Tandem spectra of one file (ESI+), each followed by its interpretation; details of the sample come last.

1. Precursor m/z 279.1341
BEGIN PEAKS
91.0544 ... 7 C7H7+ benzyl/tropylium
114.0552 ... 4 C5H8NO2+ (*N1CCCC1C(=O)O)
116.0708 ... 98 C5H10NO2+ (*N1CCCC1C(=O)O)
119.0493 ... 8 C8H7O+
121.0649 ... 2 C8H9O+
136.0759 ... 100 C8H10NO+ tyrosine immonium
147.0442 ... 4 C9H7O2+
262.1084 ... 3 C14H16NO4+ (loss of NH3)
279.1341 ... 20 C14H19N2O4+ (precursor)
END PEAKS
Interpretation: [M+H]+ of tyrosyl-proline (C14H18N2O4); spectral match. NC(Cc1ccc(O)cc1)C(=O)N1CCCC1C(=O)O. Belongs to Carboxylic acids and derivatives. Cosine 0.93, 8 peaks. Retention time: 34 s.

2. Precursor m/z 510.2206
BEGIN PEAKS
84.0447 ... 3
102.0549 ... 3
120.0809 ... 100 C8H10N+
130.0500 ... 2
131.0494 ... 3
148.0606 ... 7 C5H10NO4+
165.1026 ... 32 C9H13N2O+
197.0923 ... 3
217.0822 ... 3
235.0927 ... 4
242.0815 ... 8 C14H12NO3+
259.1079 ... 10 C14H15N2O3+
276.1343 ... 23 C14H18N3O3+
345.1426 ... 3
END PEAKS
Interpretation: Ion C22H32N5O9+, likely [M+H]+ of C22H31N5O9; structure open. Likely class: Polypeptides. (p = 0.99). Retention time: 36 s.
Candidates for C22H31N5O9 [M+H]+, with the chance of each: NC(=O)CCC(NC(=O)C(N)Cc1ccccc1)C(=O)NC(CO)C(=O)NC(CCC(=O)O)C(=O)O (in silico) (0.22); other (0.78)

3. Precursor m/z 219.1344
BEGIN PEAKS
86.0966 ... 77 C5H12N+
87.0555 ... 7 C3H7N2O+
128.1071 ... 5
132.1021 ... 100 C6H14NO2+ (loss of C3H5NO2)
173.1287 ... 63 C8H17N2O2+ (loss of CH2O2)
201.1235 ... 9 C9H17N2O3+ (loss of H2O)
219.1340 ... 17 C9H19N2O4+ (precursor)
END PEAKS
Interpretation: Level 2: Serylleucine | C9H18N2O4 | [M+H]+ | CC(C)CC(NC(=O)C(N)CO)C(=O)O A positional isomer or stereoisomer could give the same spectrum. (Organic acids and derivatives / Carboxylic acids and derivatives). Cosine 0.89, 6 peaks. Retention time: 38 s.

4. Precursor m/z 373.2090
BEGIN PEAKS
84.0811 ... 35 C5H10N+
86.0967 ... 100 C5H12N+
112.1122 ... 76 C7H14N+
127.0868 ... 35 C6H11N2O+
129.1022 ... 23 C6H13N2O+
130.0500 ... 23 C5H8NO3+
130.0864 ... 22 C6H12NO2+
147.0765 ... 28 C5H11N2O3+
155.0818 ... 36 C7H11N2O2+
157.1337 ... 29 C8H17N2O+
199.1446 ... 30 C10H19N2O2+
243.0983 ... 28 C10H15N2O5+
254.1501 ... 24 C12H20N3O3+
260.1238 ... 28 C10H18N3O5+
END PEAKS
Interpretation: Ion C16H29N4O6+, likely [M+H]+ of C16H28N4O6; structure open. (p = 0.86). Retention time: 35 s.

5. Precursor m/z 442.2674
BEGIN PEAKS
86.0966 ... 14 C5H12N+
116.0707 ... 5 C5H10NO2+
133.0609 ... 10 C4H9N2O3+
185.1651 ... 8 C10H21N2O+
213.0873 ... 16 C9H13N2O4+
230.1139 ... 100 C9H16N3O4+
END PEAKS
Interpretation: Ion C20H36N5O6+, likely [M+H]+ of C20H35N5O6; structure open. (p = 0.97). Retention time: 35 s.
Candidates for C20H35N5O6 [M+H]+, with the chance of each: CCC(C)C(N)C(=O)NC(C(=O)N1CCCC1C(=O)NC(CC(N)=O)C(=O)O)C(C)C (in silico) (0.10); CC(C)CC(N)C(=O)NC(C(=O)N1CCCC1C(=O)NC(CC(N)=O)C(=O)O)C(C)C (in silico) (0.07); other (0.83)

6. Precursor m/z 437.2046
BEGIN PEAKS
86.0967 ... 17 C5H12N+
110.0715 ... 64 C5H8N3+
116.0706 ... 3
136.0759 ... 29 C8H10NO+
156.0771 ... 49 C6H10N3O2+
157.1335 ... 3
203.1028 ... 100 C8H15N2O4+
207.1129 ... 13 C11H15N2O2+
219.1349 ... 2
235.1213 ... 7
253.1300 ... 5 C11H17N4O3+
304.1764 ... 7 C14H26NO6+
322.1873 ... 13
437.2105 ... 25
END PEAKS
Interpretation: Ion C20H29N4O7+, likely [M+H]+ of C20H28N4O7; structure open. Likely class: Polypeptides. (p = 0.94). Retention time: 39 s.
Candidates for C20H28N4O7 [M+H]+, with the chance of each: CC(NC(=O)C(N)Cc1ccc(O)cc1)C(=O)N1CCCC1C(=O)NC(CO)C(=O)O (in silico) (0.14); CC(N)C(=O)NC(Cc1ccc(O)cc1)C(=O)N1CCCC1C(=O)NC(CO)C(=O)O (in silico) (0.03); other (0.83)

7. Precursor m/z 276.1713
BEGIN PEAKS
84.0810 ... 23 C5H10N+
86.0966 ... 7 C5H12N+
91.0543 ... 15 C7H7+
112.0758 ... 7 C6H10NO+
120.0809 ... 21 C8H10N+
129.1023 ... 10 C6H13N2O+
130.0652 ... 6 C9H8N+
173.1286 ... 6 C8H17N2O2+
175.0868 ... 23 C10H11N2O+
186.1278 ... 6 C13H16N+ (loss of C2H6N2O2)
203.0817 ... 8 C11H11N2O2+ (loss of C4H11N)
231.1496 ... 21 C14H19N2O+ (loss of CH3NO)
259.1443 ... 100 C15H19N2O2+ (loss of NH3)
276.1708 ... 57 C15H22N3O2+ (precursor)
END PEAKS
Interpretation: Ion formula C15H22N3O2+; adduct and structure open. Likely class: Carboxylic acids and derivatives. (p = 1.00). Retention time: 39 s.
Candidates for C15H21N3O2 [M+H]+, with the chance of each: 3-(4-aminobutyl)-6-benzylpiperazine-2,5-dione, NCCCCC1NC(=O)C(Cc2ccccc2)NC1=O (0.41); other (0.59)

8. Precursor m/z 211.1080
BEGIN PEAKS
84.0810 ... 2
85.0398 ... 33 C3H5N2O+
86.0966 ... 3
96.0809 ... 8 C6H10N+
113.0347 ... 21 C4H5N2O2+ (loss of C6H10O)
113.1074 ... 34 C6H13N2+ (loss of C4H2O3)
124.0758 ... 3
141.1024 ... 100 C7H13N2O+ (loss of C3H2O2)
169.0974 ... 32 C8H13N2O2+ (loss of C2H2O)
211.1080 ... 24 C10H15N2O3+ (precursor)
END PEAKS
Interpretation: Ion formula C10H15N2O3+; adduct and structure open. Likely class: Carboxylic acids and derivatives. (p = 0.94). Retention time: 38 s.

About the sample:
Sample origin: Bacillus cereus
Instrument: Q Exactive
Preparation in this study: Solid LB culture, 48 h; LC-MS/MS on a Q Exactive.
Sample: time: 48 h; strain: AH187; genotype: tasA mutant; medium: LB agar
Data set: Baccereus
Tags: Bacillus cereus mutants
